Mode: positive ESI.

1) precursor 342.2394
86.0963:22 (C5H12N+)
183.1499:50 (C10H19N2O+)
184.1527:3
211.1445:37 (C11H19N2O2+)
212.1490:3
229.1555:100 (C11H21N2O3+)
230.1584:9
245.1854:8
246.1900:2
342.2397:31 (C17H32N3O4+ precursor)
Assignment: Neutral formula C17H31N3O4 ([M+H]+); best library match diprotin A, SMILES CCC(C)C(N)C(=O)N1CCCC1C(=O)NC(C(=O)O)C(C)CC. Isomers are not excluded. Compound class: Organic acids and derivatives > Carboxylic acids and derivatives. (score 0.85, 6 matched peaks). Eluted at 147 s.

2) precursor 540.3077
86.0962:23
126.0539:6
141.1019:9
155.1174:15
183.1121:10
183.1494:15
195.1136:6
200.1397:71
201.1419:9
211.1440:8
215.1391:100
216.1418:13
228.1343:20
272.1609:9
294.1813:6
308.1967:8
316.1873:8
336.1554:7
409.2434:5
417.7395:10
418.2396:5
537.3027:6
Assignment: Unknown. Eluted at 155 s.

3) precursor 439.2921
86.0964:30 (C5H12N+)
98.0598:4
116.0706:17 (C5H10NO2+)
183.1492:42 (C10H19N2O+)
184.1521:4
211.1446:100 (C11H19N2O2+)
212.1477:10
213.1578:2
229.1550:31 (C11H21N2O3+)
230.1589:4
296.2336:3
324.2279:56 (C17H30N3O3+)
325.2321:9
326.2079:29
327.2126:4
439.2916:63 (C22H39N4O5+ precursor)
Assignment: C22H39N4O5+; most likely C22H38N4O5 as [M+H]+. No structure assigned. Estimated probability 0.99. Eluted at 156 s.
Possible structures for C22H38N4O5 [M+H]+ (probability): CC(C)CC(N)C(=O)N1CCCC1C(=O)NC(CC(C)C)C(=O)N1CCCC1C(=O)O (in silico): 0.07; CCC(C)C(N)C(=O)N1CCCC1C(=O)NC(CC(C)C)C(=O)N1CCCC1C(=O)O (in silico): 0.04; CCC(C)C(NC(=O)C1CCCN1C(=O)C(N)CC(C)C)C(=O)N1CCCC1C(=O)O (in silico): 0.03; something else: 0.86

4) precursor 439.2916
86.0965:51 (C5H12N+)
87.0989:5
98.0608:9 (C5H8NO+)
116.0707:31 (C5H10NO2+)
120.0789:4
126.0562:4
169.1339:6 (C9H17N2O+)
183.1497:60 (C10H19N2O+)
184.1521:13
197.1245:4 (C5H17N4O4+)
211.1449:100 (C11H19N2O2+)
212.1484:8
213.1578:6 (C11H21N2O2+)
229.1553:35 (C11H21N2O3+)
296.2355:5 (C21H30N+)
310.2126:4
324.2283:55 (C17H30N3O3+)
325.2331:6
326.2072:28 (C16H28N3O4+)
327.2077:5
342.2420:4
439.2925:61 (C22H39N4O5+ precursor)
Assignment: C22H39N4O5+; most likely C22H38N4O5 as [M+H]+. No structure assigned. Class: Polypeptides. Estimated probability 0.97. Eluted at 157 s.
Possible structures for C22H38N4O5 [M+H]+ (probability): CC(C)CC(N)C(=O)N1CCCC1C(=O)NC(CC(C)C)C(=O)N1CCCC1C(=O)O (in silico): 0.07; CCC(C)C(N)C(=O)N1CCCC1C(=O)NC(CC(C)C)C(=O)N1CCCC1C(=O)O (in silico): 0.04; CCC(C)C(NC(=O)C1CCCN1C(=O)C(N)CC(C)C)C(=O)N1CCCC1C(=O)O (in silico): 0.03; something else: 0.86

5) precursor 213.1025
115.0572:3
116.0601:2
129.0681:2
140.0456:3
141.0741:2
144.0808:3 (C10H10N+)
154.0640:7 (C11H8N+)
155.0747:3
166.0652:4 (C12H8N+)
167.0728:20 (C12H9N+•)
168.0805:45 (C12H10N+)
169.0826:9
170.0591:7 (C11H8NO+)
170.0975:3
171.0914:8 (C11H11N2+)
172.0785:7
185.1073:20 (C12H13N2+)
195.0923:46 (C13H11N2+)
196.0762:53 (C13H10NO+)
197.0782:6
198.0745:5
213.1029:100 (C13H13N2O+ precursor)
Assignment: C13H13N2O+; most likely C13H12N2O as [M+H]+. No structure assigned. Estimated probability 0.82. Eluted at 171 s.
Possible structures for C13H12N2O [M+H]+ (probability): 2-(1H-indol-3-yl)-2,3-dihydro-1H-pyridin-4-one, O=C1C=CNC(c2c[nH]c3ccccc23)C1: 0.06; 1-(4,9-dihydro-3H-pyrido[3,4-b]indol-1-yl)ethanone, CC(=O)C1=NCCc2c1[nH]c1ccccc21: 0.04; something else: 0.90

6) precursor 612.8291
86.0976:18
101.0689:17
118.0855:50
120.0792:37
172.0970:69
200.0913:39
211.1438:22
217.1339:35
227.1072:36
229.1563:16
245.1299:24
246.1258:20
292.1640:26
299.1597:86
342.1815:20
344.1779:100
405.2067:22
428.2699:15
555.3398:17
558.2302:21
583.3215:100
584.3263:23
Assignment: Not annotated. Eluted at 183 s.

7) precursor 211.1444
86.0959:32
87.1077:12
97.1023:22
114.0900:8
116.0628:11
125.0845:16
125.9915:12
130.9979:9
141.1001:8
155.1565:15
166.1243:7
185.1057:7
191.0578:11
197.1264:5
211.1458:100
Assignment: Unassigned. Eluted at 257 s.

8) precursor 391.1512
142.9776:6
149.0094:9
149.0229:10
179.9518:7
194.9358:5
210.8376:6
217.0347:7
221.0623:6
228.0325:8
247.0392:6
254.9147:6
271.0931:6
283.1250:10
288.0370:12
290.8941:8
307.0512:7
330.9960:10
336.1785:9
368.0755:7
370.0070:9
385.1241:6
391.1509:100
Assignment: No confident match or formula. Eluted at 267 s.

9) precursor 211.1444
85.0655:8 (C5H9O+)
86.0953:15 (C5H12N+)
145.9948:10
147.9509:10
155.0872:5
183.1473:9 (C10H19N2O+)
211.1427:100 (C11H19N2O2+ precursor)
Assignment: C11H19N2O2+; most likely C11H18N2O2 as [M+H]+. No structure assigned. Class: Carboxylic acids and derivatives. Estimated probability 0.95. Eluted at 344 s.
Possible structures for C11H18N2O2 [M+H]+ (probability): Cyclo(proline-leucine), CC(C)CC1NC(=O)C2CCCN2C1=O: 0.34; something else: 0.66

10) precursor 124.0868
83.0366:1
83.0605:2 (C4H7N2+)
95.0600:1 (C5H7N2+)
97.0745:1 (C5H9N2+)
124.0869:100 (C6H10N3+ precursor)
Assignment: Ion formula C6H10N3+; adduct and structure open. Estimated probability 1.00. Eluted at 543 s.

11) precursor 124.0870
83.0605:7 (C4H7N2+)
97.0845:1
112.0395:1
124.0867:100 (C6H10N3+ precursor)
Assignment: Ion formula C6H10N3+; adduct and structure open. Estimated probability 0.99. Eluted at 575 s.

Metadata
Species named by the depositors: Homo sapiens
Acquired on: maXis
Preparation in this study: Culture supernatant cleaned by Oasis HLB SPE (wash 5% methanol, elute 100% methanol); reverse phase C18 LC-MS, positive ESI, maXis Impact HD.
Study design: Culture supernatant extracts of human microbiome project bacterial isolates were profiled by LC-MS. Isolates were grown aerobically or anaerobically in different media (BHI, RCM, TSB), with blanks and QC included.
This injection: setting: aerobic; strain: Corynebacterium tuscaniense DNF00037; material: culture supernatant; medium: brain heart infusion broth; extract: SPE, 100% methanol elution; method: C18 reverse phase, positive ESI, maXis Impact HD
Dataset: HMP cultures full set
Tags: bacteria, cultures, gut
